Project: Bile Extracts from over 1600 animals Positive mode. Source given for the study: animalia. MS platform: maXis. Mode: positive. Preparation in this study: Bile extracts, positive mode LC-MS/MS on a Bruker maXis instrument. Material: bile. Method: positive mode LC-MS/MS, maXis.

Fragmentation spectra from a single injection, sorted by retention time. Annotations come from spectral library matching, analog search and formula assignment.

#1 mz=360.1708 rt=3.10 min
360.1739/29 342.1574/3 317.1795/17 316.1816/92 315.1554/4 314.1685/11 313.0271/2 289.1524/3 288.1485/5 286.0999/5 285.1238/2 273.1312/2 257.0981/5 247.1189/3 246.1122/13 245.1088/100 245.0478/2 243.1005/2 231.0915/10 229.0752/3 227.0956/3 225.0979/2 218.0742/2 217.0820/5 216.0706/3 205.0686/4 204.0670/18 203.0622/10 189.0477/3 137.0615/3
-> C19H22FN3O3, [M+H]+: Enrofloxacin or an isomer (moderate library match). CCN1CCN(c2cc3c(cc2F)c(=O)c(C(=O)O)cn3C2CC2)CC1 The isomer Grepafloxacin (Cc1c(F)c(N2CCNC(C)C2)cc2c1c(=O)c(C(=O)O)cn2C1CC1) fits about as well.
Annotated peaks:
360.1739 C19H23FN3O3+ precursor
316.1816 C18H23FN3O+ (loss of CO2)
314.1685 C18H21FN3O+ (loss of CH2O2)
286.0999 C15H13FN3O2+ (loss of C4H10O)
285.1238 C16H17N2O3+ (loss of C3H6FN)
231.0915 C16H11N2+
204.0670 C11H10NO3+
203.0622 C11H8FN2O+
189.0477 C10H6FN2O+

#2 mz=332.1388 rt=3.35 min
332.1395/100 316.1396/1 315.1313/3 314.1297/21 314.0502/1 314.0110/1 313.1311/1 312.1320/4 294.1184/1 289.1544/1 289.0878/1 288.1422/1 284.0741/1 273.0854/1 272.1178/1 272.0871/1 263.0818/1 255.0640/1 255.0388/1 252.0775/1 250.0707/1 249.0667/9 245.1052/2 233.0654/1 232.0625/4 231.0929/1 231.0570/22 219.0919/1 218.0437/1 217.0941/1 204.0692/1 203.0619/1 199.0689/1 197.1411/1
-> C17H19FN3O3+ fits the precursor and fragments; [M+H]+ of C17H18FN3O3. Structure not assigned.
Annotated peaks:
332.1395 C17H19FN3O3+ precursor
314.1297 C17H17FN3O2+ (loss of H2O)
249.0667 C12H10FN2O3+ (loss of C5H9N)
231.0570 C12H8FN2O2+
219.0919 C15H11N2+

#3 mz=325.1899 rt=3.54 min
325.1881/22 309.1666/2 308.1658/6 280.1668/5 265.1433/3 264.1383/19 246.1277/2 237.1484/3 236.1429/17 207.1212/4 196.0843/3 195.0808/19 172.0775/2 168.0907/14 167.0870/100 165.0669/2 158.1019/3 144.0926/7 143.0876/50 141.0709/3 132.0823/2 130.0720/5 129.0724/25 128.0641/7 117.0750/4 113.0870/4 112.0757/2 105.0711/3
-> Composition C20H25N2O2+; not identified further. Class: Benzene and substituted derivatives. Confidence 0.97.
Annotated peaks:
308.1658 C20H22NO2+ (loss of NH3)
264.1383 C18H18NO+ (loss of C2H7NO)
195.0808 C14H11O+
167.0870 C13H11+

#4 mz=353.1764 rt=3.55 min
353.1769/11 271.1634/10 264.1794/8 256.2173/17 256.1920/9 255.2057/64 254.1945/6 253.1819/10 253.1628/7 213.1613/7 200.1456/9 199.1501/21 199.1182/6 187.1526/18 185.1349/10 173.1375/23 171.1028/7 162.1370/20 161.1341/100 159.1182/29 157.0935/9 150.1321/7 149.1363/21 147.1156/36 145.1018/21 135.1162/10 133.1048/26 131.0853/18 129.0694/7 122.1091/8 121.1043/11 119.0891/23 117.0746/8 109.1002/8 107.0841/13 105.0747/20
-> Composition C19H29O4S+; not identified further. Class: Steroids and steroid derivatives. Confidence 0.99.
Candidates, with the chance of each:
30% epiandrosterone sulfate, CC12CCC3C(CCC4CC(OS(=O)(=O)O)CCC43C)C1CCC2=O as [M+H-H2O]+
16% CC12C=CCC1C1CC=C3CC(OS(=O)(=O)O)CCC3(C)C1CC2 as [M+H]+
54% something else
Annotated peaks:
353.1769 C19H29O4S+ precursor
253.1819 C15H25O3+ (loss of C4H4OS)
253.1628 C15H25OS+
199.1501 C15H19+
187.1526 C11H23S+
173.1375 C10H21S+
171.1028 C9H15O3+
161.1341 C12H17+
159.1182 C12H15+
145.1018 C11H13+
133.1048 C7H17S+
131.0853 C10H11+
119.0891 C6H15S+
117.0746 C6H13S+

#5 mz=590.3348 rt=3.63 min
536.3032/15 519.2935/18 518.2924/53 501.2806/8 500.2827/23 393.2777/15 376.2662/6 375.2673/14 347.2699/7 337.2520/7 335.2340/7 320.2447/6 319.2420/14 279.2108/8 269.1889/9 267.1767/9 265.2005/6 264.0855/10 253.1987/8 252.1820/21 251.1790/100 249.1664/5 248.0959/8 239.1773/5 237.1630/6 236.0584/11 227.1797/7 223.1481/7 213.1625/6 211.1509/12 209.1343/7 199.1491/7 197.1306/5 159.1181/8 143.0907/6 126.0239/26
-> Composition C29H52NO9S+; not identified further. Another ion of the same compound would help confirm this. Confidence 0.91.
Annotated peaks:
518.2924 C26H46O8S+•
319.2420 C24H31+
279.2108 C21H27+
267.1767 C19H23O+
264.0855 C17H14NS+
253.1987 C16H29S+
251.1790 C19H23+
249.1664 C19H21+
248.0959 C10H18NO4S+
236.0584 C8H14NO5S+
227.1797 C17H23+
223.1481 C17H19+
209.1343 C16H17+
199.1491 C15H19+
159.1181 C12H15+
